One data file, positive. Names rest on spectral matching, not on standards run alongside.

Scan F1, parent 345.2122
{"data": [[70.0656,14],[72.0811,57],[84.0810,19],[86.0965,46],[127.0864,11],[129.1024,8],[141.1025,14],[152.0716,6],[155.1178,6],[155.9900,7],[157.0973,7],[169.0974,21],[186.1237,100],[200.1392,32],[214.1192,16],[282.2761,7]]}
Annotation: Likely formula C15H28N4O5 ([M+H]+, ion C15H29N4O5+). Confidence 0.98. It comes off at 1.9 min.
Candidates for C15H28N4O5 [M+H]+, with the chance of each: Asn-Val-Ile, CCC(C)C(NC(=O)C(NC(=O)C(N)CC(N)=O)C(C)C)C(=O)O: 16%; Asn-Val-Leu, CC(C)CC(NC(=O)C(NC(=O)C(N)CC(N)=O)C(C)C)C(=O)O: 6%; none of these: 78%
Fragment ions: 214.1192 C9H16N3O3+; 200.1392 C9H18N3O2+; 186.1237 C8H16N3O2+; 169.0974 C8H13N2O2+; 157.0973 C7H13N2O2+; 155.1178 C8H15N2O+; 152.0716 C8H10NO2+; 141.1025 C7H13N2O+; 129.1024 C6H13N2O+; 127.0864 C6H11N2O+; 86.0965 C5H12N+; 84.0810 C5H10N+; 72.0811 C4H10N+; 70.0656 C4H8N+

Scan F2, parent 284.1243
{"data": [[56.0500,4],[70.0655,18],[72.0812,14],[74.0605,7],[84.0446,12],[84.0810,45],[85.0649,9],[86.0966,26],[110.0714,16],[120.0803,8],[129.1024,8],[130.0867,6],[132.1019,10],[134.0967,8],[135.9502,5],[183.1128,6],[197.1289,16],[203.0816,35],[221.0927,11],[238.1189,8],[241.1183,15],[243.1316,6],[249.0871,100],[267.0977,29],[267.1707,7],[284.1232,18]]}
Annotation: Best ion formula, uncertain: C12H18N3O5+. Another ion of the same compound would help confirm this. Confidence 0.63. It comes off at 0.6 min.
Fragment ions: 284.1232 C12H18N3O5+ (precursor); 267.0977 C12H15N2O5+ loss of NH3; 249.0871 C12H13N2O4+ loss of H2O + NH3; 241.1183 C11H17N2O4+ loss of HNCO; 238.1189 C11H16N3O3+ loss of CH2O2; 221.0927 C11H13N2O3+ loss of CH5NO2; 203.0816 C11H11N2O2+ loss of CH7NO3; 197.1289 C10H17N2O2+ loss of C2HNO3; 183.1128 C9H15N2O2+; 134.0967 C9H12N+; 132.1019 C6H14NO2+; 130.0867 C6H12NO2+; 129.1024 C6H13N2O+; 120.0803 C8H10N+; 110.0714 C5H8N3+; 86.0966 C5H12N+; 85.0649 C5H9O+; 84.0810 C5H10N+; 84.0446 C4H6NO+; 74.0605 C3H8NO+; 72.0812 C4H10N+; 70.0655 C4H8N+; 56.0500 C3H6N+

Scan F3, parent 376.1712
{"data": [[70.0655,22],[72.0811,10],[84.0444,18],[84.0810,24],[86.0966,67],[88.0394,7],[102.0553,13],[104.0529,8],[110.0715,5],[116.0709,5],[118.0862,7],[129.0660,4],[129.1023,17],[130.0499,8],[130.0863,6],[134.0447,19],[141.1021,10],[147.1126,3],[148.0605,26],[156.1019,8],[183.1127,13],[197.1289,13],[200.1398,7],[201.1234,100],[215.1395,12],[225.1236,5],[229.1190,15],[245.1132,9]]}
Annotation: Likely formula C15H25N3O8 ([M+H]+, ion C15H26N3O8+). Confidence 0.96. It comes off at 0.5 min.
Fragment ions: 245.1132 C10H17N2O5+; 229.1190 C10H17N2O4+; 225.1236 C11H17N2O3+; 215.1395 C10H19N2O3+; 201.1234 C9H17N2O3+; 200.1398 C9H18N3O2+; 197.1289 C10H17N2O2+; 183.1127 C9H15N2O2+; 156.1019 C8H14NO2+; 148.0605 C5H10NO4+; 141.1021 C7H13N2O+; 134.0447 C4H8NO4+; 130.0863 C6H12NO2+; 130.0499 C5H8NO3+; 129.1023 C6H13N2O+; 129.0660 C5H9N2O2+; 118.0862 C5H12NO2+; 116.0709 C5H10NO2+; 110.0715 C5H8N3+; 102.0553 C4H8NO2+; 88.0394 C3H6NO2+; 86.0966 C5H12N+; 84.0810 C5H10N+; 84.0444 C4H6NO+; 72.0811 C4H10N+; 70.0655 C4H8N+

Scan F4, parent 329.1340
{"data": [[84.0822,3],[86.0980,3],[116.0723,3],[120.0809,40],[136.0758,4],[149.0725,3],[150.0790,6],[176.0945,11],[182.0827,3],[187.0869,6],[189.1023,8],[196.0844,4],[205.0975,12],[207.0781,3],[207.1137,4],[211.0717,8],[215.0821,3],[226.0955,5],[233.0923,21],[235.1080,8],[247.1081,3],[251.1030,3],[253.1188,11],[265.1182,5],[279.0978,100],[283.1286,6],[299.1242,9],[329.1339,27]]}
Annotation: Likely formula C14H20N2O7 ([M+H]+, ion C14H21N2O7+). Confidence 0.94. It comes off at 2.0 min.
Candidates for C14H20N2O7 [M+H]+, with the chance of each: CC=C(NC1=C(OC)C(=NCC(=O)O)CC(O)(CO)C1)C(=O)O: 21%; COC1=C(NC(C(=O)O)C(C)O)C=C(CO)CC1=NCC(=O)O (in silico): 7%; none of these: 72%
Fragment ions: 329.1339 C14H21N2O7+ (precursor); 299.1242 C13H19N2O6+ loss of CH2O; 283.1286 C13H19N2O5+ loss of CH2O2; 279.0978 C13H15N2O5+ loss of CH6O2; 265.1182 C13H17N2O4+ loss of CH2O2 + H2O; 253.1188 C12H17N2O4+ loss of C2H4O3; 235.1080 C12H15N2O3+ loss of C2H6O4; 233.0923 C12H13N2O3+ loss of C2H8O4; 211.0717 C9H11N2O4+; 207.1137 C11H15N2O2+; 205.0975 C11H13N2O2+; 189.1023 C11H13N2O+; 187.0869 C11H11N2O+; 176.0945 C10H12N2O+•; 136.0758 C8H10NO+; 120.0809 C8H10N+

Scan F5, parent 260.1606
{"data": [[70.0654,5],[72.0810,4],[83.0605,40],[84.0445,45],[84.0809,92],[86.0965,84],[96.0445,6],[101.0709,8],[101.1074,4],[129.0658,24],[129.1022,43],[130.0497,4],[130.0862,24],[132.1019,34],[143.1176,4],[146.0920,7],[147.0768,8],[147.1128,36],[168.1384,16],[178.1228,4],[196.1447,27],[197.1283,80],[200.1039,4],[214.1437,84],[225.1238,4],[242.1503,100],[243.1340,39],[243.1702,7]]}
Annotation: Likely formula C11H21N3O4 ([M+H]+, ion C11H22N3O4+). Class: Carboxylic acids and derivatives. Confidence 0.99. It comes off at 0.5 min.
Fragment ions: 243.1340 C11H19N2O4+ loss of NH3; 242.1503 C11H20N3O3+ loss of H2O; 225.1238 C11H17N2O3+ loss of H2O + NH3; 200.1039 C8H14N3O3+ loss of C3H8O; 197.1283 C10H17N2O2+ loss of CH5NO2; 196.1447 C10H18N3O+ loss of CH2O2 + H2O; 168.1384 C10H18NO+ loss of CH4N2O3; 147.1128 C6H15N2O2+; 147.0768 C5H11N2O3+; 146.0920 C5H12N3O2+; 143.1176 C7H15N2O+; 132.1019 C6H14NO2+; 130.0862 C6H12NO2+; 130.0497 C5H8NO3+; 129.1022 C6H13N2O+; 129.0658 C5H9N2O2+; 101.1074 C5H13N2+; 101.0709 C4H9N2O+; 96.0445 C5H6NO+; 86.0965 C5H12N+; 84.0809 C5H10N+; 84.0445 C4H6NO+; 83.0605 C4H7N2+; 72.0810 C4H10N+; 70.0654 C4H8N+

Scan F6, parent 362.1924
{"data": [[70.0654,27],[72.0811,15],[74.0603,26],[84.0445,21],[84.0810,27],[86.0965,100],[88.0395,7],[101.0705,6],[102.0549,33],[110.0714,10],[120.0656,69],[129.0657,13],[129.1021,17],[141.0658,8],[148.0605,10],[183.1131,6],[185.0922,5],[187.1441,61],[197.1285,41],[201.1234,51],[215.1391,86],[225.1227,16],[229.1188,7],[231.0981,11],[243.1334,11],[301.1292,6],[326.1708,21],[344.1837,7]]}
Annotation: Likely formula C15H27N3O7 ([M+H]+, ion C15H28N3O7+). Class: Polypeptides. Confidence 0.97. It comes off at 0.5 min.
Candidates for C15H27N3O7 [M+H]+, with the chance of each: Leu-Thr-Glu, CC(C)CC(N)C(=O)NC(C(=O)NC(CCC(=O)O)C(=O)O)C(C)O: 12%; Ile-Thr-Glu, CCC(C)C(N)C(=O)NC(C(=O)NC(CCC(=O)O)C(=O)O)C(C)O: 9%; none of these: 79%
Fragment ions: 326.1708 C15H24N3O5+ loss of 2 H2O; 301.1292 C14H21O7+ loss of CH7N3; 243.1334 C11H19N2O4+; 231.0981 C9H15N2O5+; 229.1188 C10H17N2O4+; 225.1227 C11H17N2O3+; 215.1391 C10H19N2O3+; 201.1234 C9H17N2O3+; 197.1285 C10H17N2O2+; 187.1441 C9H19N2O2+; 185.0922 C8H13N2O3+; 183.1131 C9H15N2O2+; 148.0605 C5H10NO4+; 141.0658 C6H9N2O2+; 129.1021 C6H13N2O+; 129.0657 C5H9N2O2+; 120.0656 C4H10NO3+; 110.0714 C5H8N3+; 102.0549 C4H8NO2+; 101.0705 C4H9N2O+; 88.0395 C3H6NO2+; 86.0965 C5H12N+; 84.0810 C5H10N+; 84.0445 C4H6NO+; 74.0603 C3H8NO+; 72.0811 C4H10N+; 70.0654 C4H8N+

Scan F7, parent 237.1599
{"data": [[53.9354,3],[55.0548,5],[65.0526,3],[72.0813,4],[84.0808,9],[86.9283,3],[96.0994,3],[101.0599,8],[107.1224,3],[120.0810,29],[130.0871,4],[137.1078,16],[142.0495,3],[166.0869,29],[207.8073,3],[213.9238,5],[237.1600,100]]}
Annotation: The ion is C13H21N2O2+. Confidence 0.98. It comes off at 1.0 min.
Fragment ions: 237.1600 C13H21N2O2+ (precursor); 166.0869 C9H12NO2+ loss of C4H9N; 137.1078 C8H13N2+; 130.0871 C6H12NO2+; 120.0810 C8H10N+; 101.0599 C5H9O2+; 84.0808 C5H10N+; 72.0813 C4H10N+; 55.0548 C4H7+

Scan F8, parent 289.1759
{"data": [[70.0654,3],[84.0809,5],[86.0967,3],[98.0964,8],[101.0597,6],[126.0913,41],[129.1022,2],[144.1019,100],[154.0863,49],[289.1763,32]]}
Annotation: Likely formula C13H24N2O5 ([M+H]+, ion C13H25N2O5+). Class: Carboxylic acids and derivatives. Confidence 0.95. It comes off at 0.5 min.
Fragment ions: 289.1763 C13H25N2O5+ (precursor); 154.0863 C8H12NO2+; 144.1019 C7H14NO2+; 126.0913 C7H12NO+; 101.0597 C5H9O2+; 98.0964 C6H12N+; 84.0809 C5H10N+

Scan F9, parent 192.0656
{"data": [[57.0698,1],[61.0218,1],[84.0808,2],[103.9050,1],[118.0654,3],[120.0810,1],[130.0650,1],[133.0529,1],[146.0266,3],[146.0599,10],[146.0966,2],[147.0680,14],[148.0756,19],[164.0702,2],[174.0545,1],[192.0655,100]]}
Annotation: Likely formula C10H9NO3 ([M+H]+, ion C10H10NO3+). Confidence 0.96. It comes off at 0.8 min.
Fragment ions: 192.0655 C10H10NO3+ (precursor); 174.0545 C10H8NO2+ loss of H2O; 164.0702 C9H10NO2+ loss of CO; 148.0756 C9H10NO+ loss of CO2; 147.0680 C9H9NO+•; 146.0599 C9H8NO+ loss of CH2O2; 130.0650 C9H8N+ loss of CH2O3; 120.0810 C8H10N+ loss of C2O3; 118.0654 C8H8N+ loss of C2H2O3

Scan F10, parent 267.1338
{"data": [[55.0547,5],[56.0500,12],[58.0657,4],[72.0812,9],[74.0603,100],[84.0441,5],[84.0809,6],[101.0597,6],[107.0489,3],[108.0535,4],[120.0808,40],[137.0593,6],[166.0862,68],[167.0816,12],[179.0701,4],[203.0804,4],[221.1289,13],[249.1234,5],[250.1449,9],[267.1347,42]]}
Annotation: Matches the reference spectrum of H-Thr-Phe-OH. Formula C13H18N2O4, ion [M+H]+, structure CC(O)C(N)C(=O)NC(Cc1ccccc1)C(=O)O. Compound class: Organic acids and derivatives > Carboxylic acids and derivatives. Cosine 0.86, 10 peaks. It comes off at 0.9 min.
Fragment ions: 267.1347 C13H19N2O4+ (precursor); 249.1234 C13H17N2O3+ loss of H2O; 221.1289 C12H17N2O2+ loss of CH2O2; 166.0862 C9H12NO2+; 137.0593 C8H9O2+; 120.0808 C8H10N+ phenylalanine immonium; 84.0809 C5H10N+; 84.0441 C4H6NO+; 74.0603 C3H8NO+; 72.0812 C4H10N+; 58.0657 C3H8N+; 56.0500 C3H6N+

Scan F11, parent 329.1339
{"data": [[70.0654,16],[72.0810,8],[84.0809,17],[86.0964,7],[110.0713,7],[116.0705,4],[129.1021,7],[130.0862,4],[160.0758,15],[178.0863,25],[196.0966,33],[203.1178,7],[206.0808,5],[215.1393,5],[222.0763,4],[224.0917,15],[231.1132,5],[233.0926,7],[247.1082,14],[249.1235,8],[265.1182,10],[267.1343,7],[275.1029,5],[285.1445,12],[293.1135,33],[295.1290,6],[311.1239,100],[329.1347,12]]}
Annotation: Likely formula C14H20N2O7 ([M+H]+, ion C14H21N2O7+). Confidence 0.95. It comes off at 0.5 min.
Fragment ions: 329.1347 C14H21N2O7+ (precursor); 311.1239 C14H19N2O6+ loss of H2O; 293.1135 C14H17N2O5+ loss of 2 H2O; 285.1445 C13H21N2O5+ loss of CO2; 275.1029 C14H15N2O4+ loss of 3 H2O; 267.1343 C13H19N2O4+ loss of CH2O3; 265.1182 C13H17N2O4+ loss of CH2O2 + H2O; 249.1235 C13H17N2O3+ loss of CH4O4; 247.1082 C13H15N2O3+ loss of CH6O4; 233.0926 C12H13N2O3+ loss of C2H8O4; 231.1132 C13H15N2O2+ loss of CH6O5; 224.0917 C11H14NO4+; 222.0763 C11H12NO4+; 215.1393 C10H19N2O3+; 206.0808 C11H12NO3+; 203.1178 C12H15N2O+; 196.0966 C10H14NO3+; 178.0863 C10H12NO2+; 160.0758 C10H10NO+; 129.1021 C6H13N2O+; 116.0705 C5H10NO2+; 86.0964 C5H12N+; 84.0809 C5H10N+; 72.0810 C4H10N+; 70.0654 C4H8N+

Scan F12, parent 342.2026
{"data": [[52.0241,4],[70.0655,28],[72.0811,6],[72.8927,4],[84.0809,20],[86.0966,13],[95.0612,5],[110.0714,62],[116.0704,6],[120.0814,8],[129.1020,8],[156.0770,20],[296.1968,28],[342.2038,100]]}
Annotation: Best ion formula, uncertain: C16H28N3O5+. Another ion of the same compound would help confirm this. Confidence 0.87. It comes off at 0.6 min.
Fragment ions: 342.2038 C16H28N3O5+ (precursor); 296.1968 C15H26N3O3+ loss of CH2O2; 156.0770 C6H10N3O2+; 129.1020 C6H13N2O+; 120.0814 C8H10N+; 116.0704 C5H10NO2+; 110.0714 C5H8N3+; 95.0612 C5H7N2+; 86.0966 C5H12N+; 84.0809 C5H10N+; 72.0811 C4H10N+; 70.0655 C4H8N+

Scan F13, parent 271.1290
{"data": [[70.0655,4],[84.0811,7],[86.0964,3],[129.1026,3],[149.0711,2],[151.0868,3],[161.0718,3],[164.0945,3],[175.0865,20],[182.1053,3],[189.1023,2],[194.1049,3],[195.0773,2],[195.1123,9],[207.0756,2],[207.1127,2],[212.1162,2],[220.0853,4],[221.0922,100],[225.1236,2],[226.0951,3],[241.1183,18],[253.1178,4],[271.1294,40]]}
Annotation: Likely formula C12H18N2O5 ([M+H]+, ion C12H19N2O5+). Confidence 0.72. It comes off at 0.7 min.
Candidates for C12H18N2O5 [M+H]+, with the chance of each: COC1=C(NCCO)C=C(CO)CC1=NCC(=O)O (in silico): 5%; COC1=C(N2CC2)CC(O)(CO)CC1=NCC(=O)O (in silico): 5%; CC=C(N=C1CC(O)(CO)CC(N)=C1OC)C(=O)O: 4%; none of these: 86%
Fragment ions: 271.1294 C12H19N2O5+ (precursor); 253.1178 C12H17N2O4+ loss of H2O; 241.1183 C11H17N2O4+ loss of CH2O; 221.0922 C11H13N2O3+ loss of CH6O2; 195.1123 C10H15N2O2+ loss of C2H4O3; 175.0865 C10H11N2O+ loss of C2H8O4; 84.0811 C5H10N+

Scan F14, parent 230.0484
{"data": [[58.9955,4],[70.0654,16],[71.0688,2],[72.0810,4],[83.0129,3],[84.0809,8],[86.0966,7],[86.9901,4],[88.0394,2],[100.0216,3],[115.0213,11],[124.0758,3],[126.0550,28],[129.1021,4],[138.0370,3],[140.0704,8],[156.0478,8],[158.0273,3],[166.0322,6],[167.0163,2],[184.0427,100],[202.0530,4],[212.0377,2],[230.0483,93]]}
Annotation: Likely formula C9H11NO4S ([M+H]+, ion C9H12NO4S+). Confidence 0.78. It comes off at 0.6 min.
Candidates for C9H11NO4S [M+H]+, with the chance of each: CC1=C(C)C(=O)N(C(CS)C(=O)O)C1=O (in silico): 7%; CC1=C(O)C(=O)C2(C)SCC(C(=O)O)N12: 5%; none of these: 88%
Fragment ions: 230.0483 C9H12NO4S+ (precursor); 202.0530 C8H12NO3S+ loss of CO; 184.0427 C8H10NO2S+ loss of CH2O2; 166.0322 C8H8NOS+ loss of CH2O2 + H2O; 156.0478 C7H10NOS+ loss of C2H2O3; 140.0704 C7H10NO2+ loss of C2H2O2S; 126.0550 C6H8NO2+; 115.0213 C5H7OS+; 84.0809 C5H10N+; 70.0654 C4H8N+; 58.9955 C2H3S+

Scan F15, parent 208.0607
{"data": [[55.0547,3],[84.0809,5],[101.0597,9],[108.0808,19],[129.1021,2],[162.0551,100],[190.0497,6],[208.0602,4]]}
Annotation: Likely formula C10H9NO4 ([M+H]+, ion C10H10NO4+). Confidence 0.92. It comes off at 0.6 min.
Fragment ions: 208.0602 C10H10NO4+ (precursor); 190.0497 C10H8NO3+ loss of H2O; 162.0551 C9H8NO2+ loss of CH2O2; 108.0808 C7H10N+ loss of C3O4

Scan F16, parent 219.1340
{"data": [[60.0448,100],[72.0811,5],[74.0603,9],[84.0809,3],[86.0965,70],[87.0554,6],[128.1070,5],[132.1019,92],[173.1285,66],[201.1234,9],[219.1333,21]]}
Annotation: [M+H]+ of Serylleucine (C9H18N2O4); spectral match. CC(C)CC(NC(=O)C(N)CO)C(=O)O The isomer Ser-Ile (CCC(C)C(NC(=O)C(N)CO)C(=O)O) fits about as well. Compound class: Organic acids and derivatives / Carboxylic acids and derivatives. It comes off at 0.5 min.
Fragment ions: 219.1333 C9H19N2O4+ (precursor); 201.1234 C9H17N2O3+ loss of H2O; 173.1285 C8H17N2O2+ loss of CH2O2; 132.1019 C6H14NO2+ loss of C3H5NO2; 128.1070 C7H14NO+ loss of C2H5NO3; 87.0554 C3H7N2O+; 86.0965 C5H12N+; 84.0809 C5H10N+; 74.0603 C3H8NO+; 72.0811 C4H10N+; 60.0448 C2H6NO+

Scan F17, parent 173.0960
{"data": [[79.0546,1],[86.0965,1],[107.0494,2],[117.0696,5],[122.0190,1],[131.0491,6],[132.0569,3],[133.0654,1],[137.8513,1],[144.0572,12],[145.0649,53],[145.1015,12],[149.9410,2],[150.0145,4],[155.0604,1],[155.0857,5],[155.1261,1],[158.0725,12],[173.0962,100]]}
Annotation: The ion is C12H13O+. Confidence 1.00. It comes off at 1.8 min.
Fragment ions: 173.0962 C12H13O+ (precursor); 158.0725 C11H10O+•; 155.0857 C12H11+ loss of H2O; 145.1015 C11H13+ loss of CO; 145.0649 C10H9O+ loss of C2H4; 144.0572 C10H8O+•; 131.0491 C9H7O+ loss of C3H6; 117.0696 C9H9+ loss of C3H4O

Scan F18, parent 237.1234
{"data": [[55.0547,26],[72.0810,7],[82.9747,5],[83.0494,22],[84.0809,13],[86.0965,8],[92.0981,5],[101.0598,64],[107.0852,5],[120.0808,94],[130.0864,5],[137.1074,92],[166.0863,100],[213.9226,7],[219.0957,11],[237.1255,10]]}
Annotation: Likely formula C12H16N2O3 ([M+H]+, ion C12H17N2O3+). Confidence 0.95. It comes off at 0.8 min.
Fragment ions: 237.1255 C12H17N2O3+ (precursor); 166.0863 C9H12NO2+ loss of C3H5NO; 137.1074 C8H13N2+; 130.0864 C6H12NO2+; 120.0808 C8H10N+; 107.0852 C8H11+; 101.0598 C5H9O2+; 86.0965 C5H12N+; 84.0809 C5H10N+; 83.0494 C5H7O+; 72.0810 C4H10N+; 55.0547 C4H7+

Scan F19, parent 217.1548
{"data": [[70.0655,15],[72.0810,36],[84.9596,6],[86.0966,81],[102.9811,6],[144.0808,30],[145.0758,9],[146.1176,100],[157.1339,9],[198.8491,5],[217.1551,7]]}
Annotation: Likely formula C10H20N2O3 ([M+H]+, ion C10H21N2O3+). Class: Carboxylic acids and derivatives. Confidence 0.96. It comes off at 1.9 min.
Fragment ions: 217.1551 C10H21N2O3+ (precursor); 157.1339 C8H17N2O+ loss of C2H4O2; 146.1176 C7H16NO2+ loss of C3H5NO; 86.0966 C5H12N+; 72.0810 C4H10N+; 70.0655 C4H8N+

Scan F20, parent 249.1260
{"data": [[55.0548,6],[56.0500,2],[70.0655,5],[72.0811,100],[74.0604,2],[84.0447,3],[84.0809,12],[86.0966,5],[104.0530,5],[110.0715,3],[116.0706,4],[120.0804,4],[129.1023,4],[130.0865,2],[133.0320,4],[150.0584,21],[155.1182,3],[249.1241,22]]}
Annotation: [M+H]+ of C10H20N2O3S; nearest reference S(C)CCC(NC(=O)C(N)C(C)C)C(=O)O, or a close isomer. (Organic acids and derivatives / Carboxylic acids and derivatives). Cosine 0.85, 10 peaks. It comes off at 0.5 min.
Fragment ions: 249.1241 C10H21N2O3S+ (precursor); 155.1182 C8H15N2O+ loss of C2H6O2S; 150.0584 C5H12NO2S+ loss of C5H9NO; 133.0320 C5H9O2S+; 104.0530 C4H10NS+; 86.0966 C5H12N+; 84.0809 C5H10N+; 84.0447 C4H6NO+; 72.0811 C4H10N+; 70.0655 C4H8N+; 56.0500 C3H6N+; 55.0548 C4H7+

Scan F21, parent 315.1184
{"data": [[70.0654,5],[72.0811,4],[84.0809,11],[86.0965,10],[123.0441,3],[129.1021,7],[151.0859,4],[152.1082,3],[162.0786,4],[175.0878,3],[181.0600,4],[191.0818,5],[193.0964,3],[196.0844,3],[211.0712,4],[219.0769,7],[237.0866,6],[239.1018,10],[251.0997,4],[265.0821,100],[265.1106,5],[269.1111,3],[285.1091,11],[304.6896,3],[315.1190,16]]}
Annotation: Likely formula C13H18N2O7 ([M+H]+, ion C13H19N2O7+). Class: Carboxylic acids and derivatives. Confidence 0.96. It comes off at 0.9 min.
Candidates for C13H18N2O7 [M+H]+, with the chance of each: COC1=C(NC(CO)C(=O)O)C=C(CO)CC1=NCC(=O)O (in silico): 11%; none of these: 89%
Fragment ions: 315.1190 C13H19N2O7+ (precursor); 285.1091 C12H17N2O6+ loss of CH2O; 265.0821 C12H13N2O5+ loss of CH6O2; 239.1018 C11H15N2O4+ loss of C2H4O3; 237.0866 C11H13N2O4+ loss of C2H6O3; 219.0769 C11H11N2O3+ loss of C2H8O4; 191.0818 C10H11N2O2+; 129.1021 C6H13N2O+; 86.0965 C5H12N+; 84.0809 C5H10N+; 70.0654 C4H8N+

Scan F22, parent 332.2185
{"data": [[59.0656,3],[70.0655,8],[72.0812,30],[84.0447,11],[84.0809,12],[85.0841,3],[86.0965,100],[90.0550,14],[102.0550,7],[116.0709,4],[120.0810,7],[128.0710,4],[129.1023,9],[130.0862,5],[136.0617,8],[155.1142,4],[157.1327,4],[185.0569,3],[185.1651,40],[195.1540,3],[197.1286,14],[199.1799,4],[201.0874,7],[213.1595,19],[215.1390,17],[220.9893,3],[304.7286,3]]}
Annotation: Likely formula C15H29N3O5 ([M+H]+, ion C15H30N3O5+). Confidence 0.94. It comes off at 0.6 min.
Candidates for C15H29N3O5 [M+H]+, with the chance of each: Leu-Val-Thr, CC(C)CC(N)C(=O)NC(C(=O)NC(C(=O)O)C(C)O)C(C)C: 8%; Ile-Val-Thr, CCC(C)C(N)C(=O)NC(C(=O)NC(C(=O)O)C(C)O)C(C)C: 3%; none of these: 89%
Fragment ions: 215.1390 C10H19N2O3+; 213.1595 C11H21N2O2+; 201.0874 C8H13N2O4+; 199.1799 C11H23N2O+; 197.1286 C10H17N2O2+; 185.1651 C10H21N2O+; 157.1327 C8H17N2O+; 130.0862 C6H12NO2+; 129.1023 C6H13N2O+; 120.0810 C8H10N+; 116.0709 C5H10NO2+; 102.0550 C4H8NO2+; 90.0550 C3H8NO2+; 86.0965 C5H12N+; 84.0809 C5H10N+; 84.0447 C4H6NO+; 72.0812 C4H10N+; 70.0655 C4H8N+

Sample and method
Organism: Homo sapiens
MS platform: Q Exactive
Sample metadata: time: 14 days before diet; clinical group: rheumatoid arthritis; treatment: Rox diet; material: feces
Data set: Pilot Data - Human Rheumatoid arthritis
Keywords: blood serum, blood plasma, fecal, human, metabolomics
